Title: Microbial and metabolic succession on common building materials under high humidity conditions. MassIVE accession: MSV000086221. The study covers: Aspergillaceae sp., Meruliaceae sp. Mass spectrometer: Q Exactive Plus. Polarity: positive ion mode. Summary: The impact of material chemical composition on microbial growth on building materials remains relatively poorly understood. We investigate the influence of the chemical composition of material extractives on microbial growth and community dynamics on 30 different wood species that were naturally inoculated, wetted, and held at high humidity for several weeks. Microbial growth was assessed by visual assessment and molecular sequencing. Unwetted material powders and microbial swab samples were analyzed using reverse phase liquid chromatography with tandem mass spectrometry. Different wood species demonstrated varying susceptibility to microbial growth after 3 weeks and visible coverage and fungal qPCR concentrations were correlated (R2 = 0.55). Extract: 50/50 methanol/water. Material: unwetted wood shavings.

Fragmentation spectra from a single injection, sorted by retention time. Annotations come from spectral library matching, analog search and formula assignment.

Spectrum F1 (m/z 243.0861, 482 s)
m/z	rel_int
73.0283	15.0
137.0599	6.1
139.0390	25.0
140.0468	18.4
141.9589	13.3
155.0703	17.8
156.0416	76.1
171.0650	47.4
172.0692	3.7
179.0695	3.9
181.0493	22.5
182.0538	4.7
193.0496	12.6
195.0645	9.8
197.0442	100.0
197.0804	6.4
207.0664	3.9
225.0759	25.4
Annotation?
C11H15O6+; most likely C11H14O6 as [M+H]+. No structure assigned. Class: Organooxygen compounds.
Peak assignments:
- 225.0759 C11H13O5+ (H2O lost)
- 197.0804 C10H13O4+ (CH2O2 lost)
- 197.0442 C9H9O5+ (C2H6O lost)
- 195.0645 C10H11O4+ (CH4O2 lost)
- 193.0496 C10H9O4+ (CH6O2 lost)
- 181.0493 C9H9O4+ (C2H6O2 lost)
- 171.0650 C8H11O4+ (C3H4O2 lost)
- 156.0416 C7H8O4+•
- 155.0703 C8H11O3+ (C3H4O3 lost)
- 140.0468 C7H8O3+•
- 139.0390 C7H7O3+ (C4H8O3 lost)
- 137.0599 C8H9O2+ (C3H6O4 lost)
- 73.0283 C3H5O2+ (C8H10O4 lost)

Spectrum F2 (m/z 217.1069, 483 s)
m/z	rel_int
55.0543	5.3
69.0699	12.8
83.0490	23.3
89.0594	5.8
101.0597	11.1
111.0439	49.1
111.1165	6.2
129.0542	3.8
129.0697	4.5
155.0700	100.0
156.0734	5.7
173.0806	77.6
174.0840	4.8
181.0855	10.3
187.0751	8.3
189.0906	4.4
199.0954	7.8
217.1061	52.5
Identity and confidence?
The ion is C10H17O5+.
Peak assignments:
- 217.1061 precursor
- 199.0954 C10H15O4+ (H2O lost)
- 181.0855 C10H13O3+ (2 H2O lost)
- 173.0806 C8H13O4+ (C2H4O lost)
- 155.0700 C8H11O3+ (C2H6O2 lost)
- 111.1165 C8H15+ (C2H2O5 lost)
- 111.0439 C6H7O2+ (C4H10O3 lost)
- 101.0597 C5H9O2+ (C5H8O3 lost)
- 89.0594 C4H9O2+ (C6H8O3 lost)
- 83.0490 C5H7O+ (C5H10O4 lost)
- 69.0699 C5H9+ (C5H8O5 lost)
- 55.0543 C4H7+ (C6H10O5 lost)

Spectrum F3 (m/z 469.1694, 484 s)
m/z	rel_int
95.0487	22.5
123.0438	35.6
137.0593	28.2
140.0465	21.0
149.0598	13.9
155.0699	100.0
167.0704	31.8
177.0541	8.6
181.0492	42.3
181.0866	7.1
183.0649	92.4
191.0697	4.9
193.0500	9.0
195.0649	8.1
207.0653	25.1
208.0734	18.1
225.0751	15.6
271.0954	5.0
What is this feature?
C22H29O11+; most likely C22H28O11 as [M+H]+. No structure assigned.
Peak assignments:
- 271.0954 C16H15O4+ (C6H14O7 lost)
- 225.0751 C11H13O5+
- 208.0734 C11H12O4+•
- 207.0653 C11H11O4+
- 195.0649 C10H11O4+
- 193.0500 C10H9O4+
- 191.0697 C11H11O3+
- 183.0649 C9H11O4+
- 181.0866 C10H13O3+
- 181.0492 C9H9O4+
- 177.0541 C10H9O3+
- 167.0704 C9H11O3+
- 155.0699 C8H11O3+
- 149.0598 C9H9O2+
- 140.0465 C7H8O3+•
- 137.0593 C8H9O2+
- 123.0438 C7H7O2+
- 95.0487 C6H7O+
Chance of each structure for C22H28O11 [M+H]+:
- COc1cc(C(=O)C(CO)Oc2c(OC)cc(C(O)C(O)CO)cc2OC)cc(OC)c1O (in silico), p=0.13
- not listed, p=0.87

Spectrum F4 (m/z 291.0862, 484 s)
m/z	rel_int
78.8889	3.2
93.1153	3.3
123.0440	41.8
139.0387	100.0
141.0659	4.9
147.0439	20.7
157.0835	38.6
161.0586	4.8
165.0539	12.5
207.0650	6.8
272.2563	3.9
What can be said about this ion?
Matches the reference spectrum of epicatechin. Formula C15H14O6, ion [M+H]+, structure C1c2c(O)cc(O)cc2OC(c2ccc(O)c(O)c2)C1O. Alternative with the same formula: 3`,4,4`,5,7-Pentahydroxyflavan (Oc1cc(O)c2c(c1)OC(c1ccc(O)c(O)c1)CC2O). Belongs to Phenylpropanoids and polyketides / Flavonoids.
Peak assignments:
- 165.0539 C9H9O3+ (C6H6O3 lost)
- 161.0586 C10H9O2+ (C5H6O4 lost)
- 147.0439 C9H7O2+ (C6H8O4 lost)
- 139.0387 C7H7O3+ (C8H8O3 lost)
- 123.0440 C7H7O2+ (C8H8O4 lost)

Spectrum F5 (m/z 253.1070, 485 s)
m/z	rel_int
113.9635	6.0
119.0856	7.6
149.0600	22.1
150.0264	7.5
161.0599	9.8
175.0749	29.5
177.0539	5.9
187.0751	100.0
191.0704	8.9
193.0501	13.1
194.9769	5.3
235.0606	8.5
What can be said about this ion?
C13H17O5+; most likely C13H16O5 as [M+H]+. No structure assigned.
Peak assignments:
- 193.0501 C10H9O4+ (C3H8O lost)
- 191.0704 C11H11O3+ (C2H6O2 lost)
- 187.0751 C12H11O2+ (CH6O3 lost)
- 177.0539 C10H9O3+ (C3H8O2 lost)
- 175.0749 C11H11O2+ (C2H6O3 lost)
- 161.0599 C10H9O2+ (C3H8O3 lost)
- 149.0600 C9H9O2+ (C4H8O3 lost)
- 119.0856 C9H11+ (C4H6O5 lost)
Chance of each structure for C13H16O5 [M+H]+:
- CC(=O)c1cc2c(cc1O)OC(C(C)(O)CO)C2, p=0.05
- leptothalenone A, COc1cc2c(c(O)c1C(C)O)C(=O)CCC2O, p=0.03
- Cc1cc2c(cc1C1CC(O)C(CO)O1)OCO2, p=0.03
- not listed, p=0.89

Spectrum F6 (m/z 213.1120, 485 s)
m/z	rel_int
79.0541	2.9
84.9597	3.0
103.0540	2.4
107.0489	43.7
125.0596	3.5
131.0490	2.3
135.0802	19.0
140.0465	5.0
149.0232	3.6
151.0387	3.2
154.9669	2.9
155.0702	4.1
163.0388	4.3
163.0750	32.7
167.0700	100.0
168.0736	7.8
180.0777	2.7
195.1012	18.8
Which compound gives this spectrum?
The ion is C11H17O4+. Class: Phenols.
Peak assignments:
- 195.1012 C11H15O3+ (H2O lost)
- 167.0700 C9H11O3+ (C2H6O lost)
- 163.0750 C10H11O2+ (CH6O2 lost)
- 155.0702 C8H11O3+ (C3H6O lost)
- 135.0802 C9H11O+ (C2H6O3 lost)
- 107.0489 C7H7O+ (C4H10O3 lost)

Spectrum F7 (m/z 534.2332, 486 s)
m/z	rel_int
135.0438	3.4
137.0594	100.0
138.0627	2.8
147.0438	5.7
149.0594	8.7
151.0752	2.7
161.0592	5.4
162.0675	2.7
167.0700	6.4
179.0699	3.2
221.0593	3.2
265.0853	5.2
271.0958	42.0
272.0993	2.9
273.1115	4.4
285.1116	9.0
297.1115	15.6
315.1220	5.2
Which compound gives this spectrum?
C27H36NO10+; most likely C27H32O10 as [M+NH4]+. No structure assigned. Class: Dibenzylbutane lignans.
Peak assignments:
- 315.1220 C18H19O5+
- 297.1115 C18H17O4+
- 285.1116 C17H17O4+
- 273.1115 C16H17O4+
- 271.0958 C16H15O4+
- 265.0853 C17H13O3+
- 167.0700 C9H11O3+
- 161.0592 C10H9O2+
- 149.0594 C9H9O2+
- 147.0438 C9H7O2+
- 137.0594 C8H9O2+
Chance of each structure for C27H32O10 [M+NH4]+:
- COc1cc(C(O)C(CO)Oc2ccc(C(O)C(CO)c3ccc(O)c(OC)c3)cc2OC)ccc1O, p=0.44
- COc1cc(C(O)C(CO)Oc2ccc(C(O)C(CO)Oc3ccccc3OC)cc2OC)ccc1O, p=0.06
- not listed, p=0.50

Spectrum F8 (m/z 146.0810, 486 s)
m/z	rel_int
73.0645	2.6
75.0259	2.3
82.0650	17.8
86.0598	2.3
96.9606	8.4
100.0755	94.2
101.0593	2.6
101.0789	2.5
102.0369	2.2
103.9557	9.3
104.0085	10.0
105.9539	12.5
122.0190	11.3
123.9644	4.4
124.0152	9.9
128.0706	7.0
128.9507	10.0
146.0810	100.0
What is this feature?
C6H12NO3+; most likely C6H11NO3 as [M+H]+. No structure assigned.
Peak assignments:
- 146.0810 precursor
- 128.0706 C6H10NO2+ (H2O lost)
- 100.0755 C5H10NO+ (CH2O2 lost)
- 82.0650 C5H8N+ (CH2O2 + H2O lost)
Chance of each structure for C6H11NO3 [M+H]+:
- CN1CC(O)CC1C(=O)O, p=0.06
- O=C(O)C1CCC(O)CN1, p=0.06
- O=C(O)C1CC(O)CCN1, p=0.03
- not listed, p=0.85

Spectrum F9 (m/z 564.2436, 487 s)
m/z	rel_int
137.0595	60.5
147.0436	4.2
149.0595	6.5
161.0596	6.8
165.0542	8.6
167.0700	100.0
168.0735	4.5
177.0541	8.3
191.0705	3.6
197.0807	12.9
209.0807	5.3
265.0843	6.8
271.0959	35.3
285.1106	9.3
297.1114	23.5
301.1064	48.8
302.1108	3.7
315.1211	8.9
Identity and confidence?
C28H38NO11+; most likely C28H34O11 as [M+NH4]+. No structure assigned.
Peak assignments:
- 315.1211 C18H19O5+
- 301.1064 C17H17O5+
- 297.1114 C18H17O4+
- 285.1106 C17H17O4+
- 271.0959 C16H15O4+
- 209.0807 C11H13O4+
- 197.0807 C10H13O4+
- 177.0541 C10H9O3+
- 167.0700 C9H11O3+
- 165.0542 C9H9O3+
- 161.0596 C10H9O2+
- 149.0595 C9H9O2+
- 147.0436 C9H7O2+
- 137.0595 C8H9O2+

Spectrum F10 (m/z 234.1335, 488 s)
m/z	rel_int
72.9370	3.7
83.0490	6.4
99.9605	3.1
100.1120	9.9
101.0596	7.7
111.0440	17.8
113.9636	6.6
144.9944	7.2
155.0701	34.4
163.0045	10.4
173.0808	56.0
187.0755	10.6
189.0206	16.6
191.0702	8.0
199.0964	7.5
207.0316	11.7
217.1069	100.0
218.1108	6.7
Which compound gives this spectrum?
The ion is C10H20NO5+.
Peak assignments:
- 217.1069 C10H17O5+ (NH3 lost)
- 199.0964 C10H15O4+ (H2O + NH3 lost)
- 173.0808 C8H13O4+ (C2H7NO lost)
- 155.0701 C8H11O3+ (C2H9NO2 lost)
- 111.0440 C6H7O2+ (C4H13NO3 lost)
- 101.0596 C5H9O2+ (C5H11NO3 lost)
- 83.0490 C5H7O+ (C5H13NO4 lost)

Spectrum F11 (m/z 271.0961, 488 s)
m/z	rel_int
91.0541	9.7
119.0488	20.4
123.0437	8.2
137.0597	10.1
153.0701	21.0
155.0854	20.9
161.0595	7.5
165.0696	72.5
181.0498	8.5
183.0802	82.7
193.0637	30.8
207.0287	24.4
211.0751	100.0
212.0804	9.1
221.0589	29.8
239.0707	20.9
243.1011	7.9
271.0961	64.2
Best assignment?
The ion is C16H15O4+. Class: Stilbenes. May be an in-source fragment.
Peak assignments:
- 271.0961 precursor
- 243.1011 C15H15O3+ (CO lost)
- 239.0707 C15H11O3+ (CH4O lost)
- 221.0589 C15H9O2+ (CH6O2 lost)
- 211.0751 C14H11O2+ (C2H4O2 lost)
- 193.0637 C14H9O+ (C2H6O3 lost)
- 183.0802 C13H11O+ (C3H4O3 lost)
- 181.0498 C9H9O4+ (C7H6 lost)
- 165.0696 C13H9+ (C3H6O4 lost)
- 161.0595 C10H9O2+ (C6H6O2 lost)
- 155.0854 C12H11+ (C4H4O4 lost)
- 153.0701 C12H9+ (C4H6O4 lost)
- 137.0597 C8H9O2+ (C8H6O2 lost)
- 123.0437 C7H7O2+ (C9H8O2 lost)
- 119.0488 C8H7O+ (C8H8O3 lost)
- 91.0541 C7H7+ (C9H8O4 lost)

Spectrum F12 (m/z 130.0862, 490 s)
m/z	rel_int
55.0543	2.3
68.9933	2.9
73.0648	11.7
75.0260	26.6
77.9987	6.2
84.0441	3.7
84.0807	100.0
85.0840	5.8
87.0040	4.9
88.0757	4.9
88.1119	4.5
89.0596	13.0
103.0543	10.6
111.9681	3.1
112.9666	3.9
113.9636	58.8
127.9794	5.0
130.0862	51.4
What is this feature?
C6H12NO2+; most likely C6H11NO2 as [M+H]+. No structure assigned.
Peak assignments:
- 130.0862 precursor
- 89.0596 C4H9O2+ (C2H3N lost)
- 88.0757 C4H10NO+ (C2H2O lost)
- 84.0807 C5H10N+ (CH2O2 lost)
- 73.0648 C4H9O+ (C2H3NO lost)
Chance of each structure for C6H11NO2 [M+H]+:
- Pipecolic acid, O=C(O)C1CCCCN1, p=0.11
- cycloleucine, NC1(C(=O)O)CCCC1, p=0.04
- not listed, p=0.85

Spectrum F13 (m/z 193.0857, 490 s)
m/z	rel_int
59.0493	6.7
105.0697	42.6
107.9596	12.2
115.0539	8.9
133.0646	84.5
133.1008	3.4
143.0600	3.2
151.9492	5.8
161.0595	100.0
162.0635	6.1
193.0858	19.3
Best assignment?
The ion is C11H13O3+. Class: Phenols.
Peak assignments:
- 193.0858 precursor
- 161.0595 C10H9O2+ (CH4O lost)
- 133.0646 C9H9O+ (C2H4O2 lost)
- 115.0539 C9H7+ (C2H6O3 lost)
- 105.0697 C8H9+ (C3H4O3 lost)
- 59.0493 C3H7O+ (C8H6O2 lost)

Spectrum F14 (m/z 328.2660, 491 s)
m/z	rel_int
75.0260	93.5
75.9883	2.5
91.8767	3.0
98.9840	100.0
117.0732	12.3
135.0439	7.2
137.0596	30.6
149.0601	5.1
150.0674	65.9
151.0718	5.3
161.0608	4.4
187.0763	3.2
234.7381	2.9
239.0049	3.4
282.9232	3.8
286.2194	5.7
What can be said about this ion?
No confident match or formula.

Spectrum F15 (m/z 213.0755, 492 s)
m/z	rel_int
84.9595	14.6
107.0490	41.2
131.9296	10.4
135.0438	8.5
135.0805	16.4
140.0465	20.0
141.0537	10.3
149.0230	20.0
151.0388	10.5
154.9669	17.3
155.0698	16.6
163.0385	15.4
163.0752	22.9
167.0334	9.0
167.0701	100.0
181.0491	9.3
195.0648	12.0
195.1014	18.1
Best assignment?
The ion is C10H13O5+.
Peak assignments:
- 195.0648 C10H11O4+ (H2O lost)
- 181.0491 C9H9O4+ (CH4O lost)
- 167.0701 C9H11O3+ (CH2O2 lost)
- 167.0334 C8H7O4+ (C2H6O lost)
- 163.0385 C9H7O3+ (CH6O2 lost)
- 155.0698 C8H11O3+ (C2H2O2 lost)
- 151.0388 C8H7O3+ (C2H6O2 lost)
- 149.0230 C8H5O3+ (C2H8O2 lost)
- 141.0537 C7H9O3+ (C3H4O2 lost)
- 140.0465 C7H8O3+•
- 135.0805 C9H11O+ (CH2O4 lost)
- 135.0438 C8H7O2+ (C2H6O3 lost)
- 107.0490 C7H7O+ (C3H6O4 lost)

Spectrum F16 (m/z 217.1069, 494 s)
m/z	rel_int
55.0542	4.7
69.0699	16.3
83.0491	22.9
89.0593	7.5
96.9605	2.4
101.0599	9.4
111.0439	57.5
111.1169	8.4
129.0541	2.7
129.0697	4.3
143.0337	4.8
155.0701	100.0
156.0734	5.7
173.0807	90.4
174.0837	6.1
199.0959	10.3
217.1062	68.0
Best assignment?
The ion is C10H17O5+.
Peak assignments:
- 217.1062 precursor
- 199.0959 C10H15O4+ (H2O lost)
- 173.0807 C8H13O4+ (C2H4O lost)
- 155.0701 C8H11O3+ (C2H6O2 lost)
- 143.0337 C6H7O4+ (C4H10O lost)
- 111.1169 C8H15+ (C2H2O5 lost)
- 111.0439 C6H7O2+ (C4H10O3 lost)
- 101.0599 C5H9O2+ (C5H8O3 lost)
- 89.0593 C4H9O2+ (C6H8O3 lost)
- 83.0491 C5H7O+ (C5H10O4 lost)
- 69.0699 C5H9+ (C5H8O5 lost)
- 55.0542 C4H7+ (C6H10O5 lost)

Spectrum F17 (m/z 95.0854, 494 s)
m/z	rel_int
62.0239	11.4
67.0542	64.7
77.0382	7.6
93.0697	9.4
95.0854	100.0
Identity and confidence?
The ion is C7H11+. May be an in-source fragment.
Peak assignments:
- 95.0854 precursor
- 67.0542 C5H7+ (C2H4 lost)

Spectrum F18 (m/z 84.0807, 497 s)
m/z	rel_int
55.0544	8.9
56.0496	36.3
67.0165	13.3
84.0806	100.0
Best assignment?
The ion is C5H10N+.
Peak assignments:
- 84.0806 precursor
- 56.0496 C3H6N+ (C2H4 lost)
- 55.0544 C4H7+ (CH3N lost)

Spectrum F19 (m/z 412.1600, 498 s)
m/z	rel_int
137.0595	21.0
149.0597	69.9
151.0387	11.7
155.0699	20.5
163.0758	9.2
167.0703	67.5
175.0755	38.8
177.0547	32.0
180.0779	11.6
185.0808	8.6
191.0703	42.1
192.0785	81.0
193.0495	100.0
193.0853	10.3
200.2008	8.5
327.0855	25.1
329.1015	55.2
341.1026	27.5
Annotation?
C19H26NO9+; most likely C19H22O9 as [M+NH4]+. No structure assigned.
Peak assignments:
- 341.1026 C19H17O6+ (H9NO3 lost)
- 329.1015 C18H17O6+ (CH9NO3 lost)
- 327.0855 C18H15O6+ (CH11NO3 lost)
- 193.0853 C11H13O3+
- 193.0495 C10H9O4+
- 192.0785 C11H12O3+•
- 191.0703 C11H11O3+
- 185.0808 C9H13O4+
- 180.0779 C10H12O3+•
- 177.0547 C10H9O3+
- 175.0755 C11H11O2+
- 167.0703 C9H11O3+
- 163.0758 C10H11O2+
- 155.0699 C8H11O3+
- 151.0387 C8H7O3+
- 149.0597 C9H9O2+
- 137.0595 C8H9O2+
Chance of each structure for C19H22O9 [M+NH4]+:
- COc1cc(C(=O)O)ccc1OC(CO)C(O)c1cc(OC)c(O)c(OC)c1 (in silico), p=0.14
- not listed, p=0.86

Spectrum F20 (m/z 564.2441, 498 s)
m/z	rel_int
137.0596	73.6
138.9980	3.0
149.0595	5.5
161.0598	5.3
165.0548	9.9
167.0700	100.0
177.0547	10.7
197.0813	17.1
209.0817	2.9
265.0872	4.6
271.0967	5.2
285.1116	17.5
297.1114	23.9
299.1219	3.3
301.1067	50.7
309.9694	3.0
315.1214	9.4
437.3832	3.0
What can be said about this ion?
C28H38NO11+; most likely C28H34O11 as [M+NH4]+. No structure assigned.
Peak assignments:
- 315.1214 C18H19O5+
- 301.1067 C17H17O5+
- 297.1114 C18H17O4+
- 285.1116 C17H17O4+
- 271.0967 C16H15O4+
- 197.0813 C10H13O4+
- 177.0547 C10H9O3+
- 167.0700 C9H11O3+
- 165.0548 C9H9O3+
- 161.0598 C10H9O2+
- 149.0595 C9H9O2+
- 137.0596 C8H9O2+

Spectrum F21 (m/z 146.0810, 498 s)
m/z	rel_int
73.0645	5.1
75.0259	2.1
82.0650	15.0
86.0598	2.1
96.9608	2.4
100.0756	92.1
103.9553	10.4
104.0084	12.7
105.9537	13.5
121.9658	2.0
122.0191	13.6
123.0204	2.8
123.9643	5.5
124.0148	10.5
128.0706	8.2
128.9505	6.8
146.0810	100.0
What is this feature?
C6H12NO3+; most likely C6H11NO3 as [M+H]+. No structure assigned. Class: Carboxylic acids and derivatives.
Peak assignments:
- 146.0810 precursor
- 128.0706 C6H10NO2+ (H2O lost)
- 100.0756 C5H10NO+ (CH2O2 lost)
- 82.0650 C5H8N+ (CH2O2 + H2O lost)
- 73.0645 C4H9O+ (C2H3NO2 lost)
Chance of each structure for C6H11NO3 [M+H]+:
- CN1CC(O)CC1C(=O)O, p=0.06
- O=C(O)C1CCC(O)CN1, p=0.06
- O=C(O)C1CC(O)CCN1, p=0.03
- not listed, p=0.85

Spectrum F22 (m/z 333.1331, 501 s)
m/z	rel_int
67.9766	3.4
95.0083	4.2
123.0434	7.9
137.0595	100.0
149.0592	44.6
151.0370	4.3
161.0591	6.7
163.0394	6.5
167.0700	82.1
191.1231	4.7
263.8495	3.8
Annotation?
The ion is C18H21O6+.
Peak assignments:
- 167.0700 C9H11O3+ (C9H10O3 lost)
- 163.0394 C9H7O3+ (C9H14O3 lost)
- 161.0591 C10H9O2+ (C8H12O4 lost)
- 149.0592 C9H9O2+ (C9H12O4 lost)
- 137.0595 C8H9O2+ (C10H12O4 lost)
- 123.0434 C7H7O2+

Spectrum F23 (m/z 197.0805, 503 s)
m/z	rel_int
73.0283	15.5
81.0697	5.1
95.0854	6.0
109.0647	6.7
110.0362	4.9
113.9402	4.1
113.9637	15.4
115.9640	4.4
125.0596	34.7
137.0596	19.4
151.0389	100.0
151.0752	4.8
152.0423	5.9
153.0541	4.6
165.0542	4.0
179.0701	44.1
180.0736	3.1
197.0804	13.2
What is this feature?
The ion is C10H13O4+. Class: Organooxygen compounds.
Peak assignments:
- 197.0804 precursor
- 179.0701 C10H11O3+ (H2O lost)
- 165.0542 C9H9O3+ (CH4O lost)
- 153.0541 C8H9O3+ (C2H4O lost)
- 151.0752 C9H11O2+ (CH2O2 lost)
- 151.0389 C8H7O3+ (C2H6O lost)
- 137.0596 C8H9O2+ (C2H4O2 lost)
- 125.0596 C7H9O2+ (C3H4O2 lost)
- 109.0647 C7H9O+ (C3H4O3 lost)
- 95.0854 C7H11+ (C3H2O4 lost)
- 81.0697 C6H9+ (C4H4O4 lost)
- 73.0283 C3H5O2+ (C7H8O2 lost)

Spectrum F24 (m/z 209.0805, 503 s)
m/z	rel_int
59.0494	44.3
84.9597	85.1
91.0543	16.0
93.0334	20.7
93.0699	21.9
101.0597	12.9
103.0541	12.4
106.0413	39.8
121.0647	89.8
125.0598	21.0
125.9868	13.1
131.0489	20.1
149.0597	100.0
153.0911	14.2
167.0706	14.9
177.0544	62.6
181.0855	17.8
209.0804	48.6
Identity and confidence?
The ion is C11H13O4+.
Peak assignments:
- 209.0804 precursor
- 181.0855 C10H13O3+ (CO lost)
- 177.0544 C10H9O3+ (CH4O lost)
- 167.0706 C9H11O3+ (C2H2O lost)
- 153.0911 C9H13O2+ (C2O2 lost)
- 149.0597 C9H9O2+ (C2H4O2 lost)
- 131.0489 C9H7O+ (C2H6O3 lost)
- 125.0598 C7H9O2+ (C4H4O2 lost)
- 121.0647 C8H9O+ (C3H4O3 lost)
- 106.0413 C7H6O+•
- 103.0541 C8H7+ (C3H6O4 lost)
- 101.0597 C5H9O2+ (C6H4O2 lost)
- 93.0699 C7H9+ (C4H4O4 lost)
- 93.0334 C6H5O+ (C5H8O3 lost)
- 91.0543 C7H7+ (C4H6O4 lost)
- 59.0494 C3H7O+ (C8H6O3 lost)
Chance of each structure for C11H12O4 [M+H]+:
- Sinapaldehyde, COc1cc(C=CC=O)cc(OC)c1O, p=0.19
- Methyl ferulate, COC(=O)C=Cc1ccc(O)c(OC)c1, p=0.06
- not listed, p=0.75

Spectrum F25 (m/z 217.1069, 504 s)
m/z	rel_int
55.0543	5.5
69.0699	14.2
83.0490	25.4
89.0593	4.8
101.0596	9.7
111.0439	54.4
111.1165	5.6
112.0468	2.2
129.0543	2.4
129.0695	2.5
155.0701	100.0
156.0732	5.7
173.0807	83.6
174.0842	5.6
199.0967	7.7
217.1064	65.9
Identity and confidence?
The ion is C10H17O5+.
Peak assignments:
- 217.1064 precursor
- 199.0967 C10H15O4+ (H2O lost)
- 173.0807 C8H13O4+ (C2H4O lost)
- 155.0701 C8H11O3+ (C2H6O2 lost)
- 111.1165 C8H15+ (C2H2O5 lost)
- 111.0439 C6H7O2+ (C4H10O3 lost)
- 101.0596 C5H9O2+ (C5H8O3 lost)
- 89.0593 C4H9O2+ (C6H8O3 lost)
- 83.0490 C5H7O+ (C5H10O4 lost)
- 69.0699 C5H9+ (C5H8O5 lost)
- 55.0543 C4H7+ (C6H10O5 lost)

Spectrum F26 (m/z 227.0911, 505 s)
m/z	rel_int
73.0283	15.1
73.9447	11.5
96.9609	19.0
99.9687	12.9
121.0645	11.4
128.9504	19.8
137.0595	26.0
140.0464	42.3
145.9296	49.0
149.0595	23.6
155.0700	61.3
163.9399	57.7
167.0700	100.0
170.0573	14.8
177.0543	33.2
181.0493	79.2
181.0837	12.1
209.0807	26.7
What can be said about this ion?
C11H15O5+; most likely C11H14O5 as [M+H]+. No structure assigned.
Peak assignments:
- 209.0807 C11H13O4+ (H2O lost)
- 181.0493 C9H9O4+ (C2H6O lost)
- 177.0543 C10H9O3+ (CH6O2 lost)
- 170.0573 C8H10O4+•
- 167.0700 C9H11O3+ (C2H4O2 lost)
- 155.0700 C8H11O3+ (C3H4O2 lost)
- 149.0595 C9H9O2+ (C2H6O3 lost)
- 140.0464 C7H8O3+•
- 137.0595 C8H9O2+ (C3H6O3 lost)
- 121.0645 C8H9O+ (C3H6O4 lost)
- 73.0283 C3H5O2+ (C8H10O3 lost)

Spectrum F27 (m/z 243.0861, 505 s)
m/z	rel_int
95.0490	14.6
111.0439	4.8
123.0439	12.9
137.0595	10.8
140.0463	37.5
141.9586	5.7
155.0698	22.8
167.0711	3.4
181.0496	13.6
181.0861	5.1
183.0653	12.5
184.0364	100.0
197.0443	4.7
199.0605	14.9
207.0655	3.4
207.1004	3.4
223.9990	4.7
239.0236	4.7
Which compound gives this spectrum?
C11H15O6+; most likely C11H14O6 as [M+H]+. No structure assigned. Class: Benzene and substituted derivatives.
Peak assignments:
- 199.0605 C9H11O5+ (C2H4O lost)
- 197.0443 C9H9O5+ (C2H6O lost)
- 184.0364 C8H8O5+•
- 183.0653 C9H11O4+ (C2H4O2 lost)
- 181.0861 C10H13O3+ (CH2O3 lost)
- 181.0496 C9H9O4+ (C2H6O2 lost)
- 155.0698 C8H11O3+ (C3H4O3 lost)
- 140.0463 C7H8O3+•
- 137.0595 C8H9O2+ (C3H6O4 lost)
- 123.0439 C7H7O2+ (C4H8O4 lost)
- 111.0439 C6H7O2+ (C5H8O4 lost)
- 95.0490 C6H7O+ (C5H8O5 lost)
Chance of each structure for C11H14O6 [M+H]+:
- syringylglycerol, COc1cc(C(=O)OCCO)cc(OC)c1O, p=0.09
- 4-(2-hydroxyethoxy)-3,5-dimethoxybenzoic acid, COc1cc(C(=O)O)cc(OC)c1OCCO, p=0.05
- 2,3-dihydroxy-1-(4-hydroxy-3,5-dimethoxyphenyl)propan-1-one, COc1cc(C(=O)C(O)CO)cc(OC)c1O, p=0.03
- not listed, p=0.83

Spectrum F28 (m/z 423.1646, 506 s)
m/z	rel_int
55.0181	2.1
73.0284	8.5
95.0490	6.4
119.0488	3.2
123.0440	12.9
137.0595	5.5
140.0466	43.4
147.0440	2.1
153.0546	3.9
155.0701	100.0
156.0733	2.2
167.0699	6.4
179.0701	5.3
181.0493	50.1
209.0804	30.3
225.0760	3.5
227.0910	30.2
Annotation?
C21H27O9+; most likely C21H26O9 as [M+H]+. No structure assigned.
Peak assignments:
- 227.0910 C11H15O5+ (C10H12O4 lost)
- 209.0804 C11H13O4+
- 181.0493 C9H9O4+
- 179.0701 C10H11O3+
- 167.0699 C9H11O3+
- 155.0701 C8H11O3+
- 140.0466 C7H8O3+•
- 137.0595 C8H9O2+
- 123.0440 C7H7O2+
- 95.0490 C6H7O+
- 73.0284 C3H5O2+
Chance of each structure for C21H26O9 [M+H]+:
- COc1cc(C(O)C(CO)Oc2c(OC)cc(C(=O)CCO)cc2OC)ccc1O, p=0.34
- not listed, p=0.66

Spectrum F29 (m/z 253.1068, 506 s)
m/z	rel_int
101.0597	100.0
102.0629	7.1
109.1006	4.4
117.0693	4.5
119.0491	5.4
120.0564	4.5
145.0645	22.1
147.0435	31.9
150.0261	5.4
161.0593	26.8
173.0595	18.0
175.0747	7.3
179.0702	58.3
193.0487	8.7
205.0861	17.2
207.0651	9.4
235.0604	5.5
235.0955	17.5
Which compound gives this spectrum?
C13H17O5+; most likely C13H16O5 as [M+H]+. No structure assigned.
Peak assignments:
- 235.0955 C13H15O4+ (H2O lost)
- 207.0651 C11H11O4+ (C2H6O lost)
- 205.0861 C12H13O3+ (CH4O2 lost)
- 193.0487 C10H9O4+ (C3H8O lost)
- 179.0702 C10H11O3+ (C3H6O2 lost)
- 175.0747 C11H11O2+ (C2H6O3 lost)
- 173.0595 C11H9O2+ (C2H8O3 lost)
- 161.0593 C10H9O2+ (C3H8O3 lost)
- 147.0435 C9H7O2+ (C4H10O3 lost)
- 145.0645 C10H9O+ (C3H8O4 lost)
- 119.0491 C8H7O+ (C5H10O4 lost)
- 117.0693 C9H9+ (C4H8O5 lost)
- 109.1006 C8H13+ (C5H4O5 lost)
- 101.0597 C5H9O2+ (C8H8O3 lost)
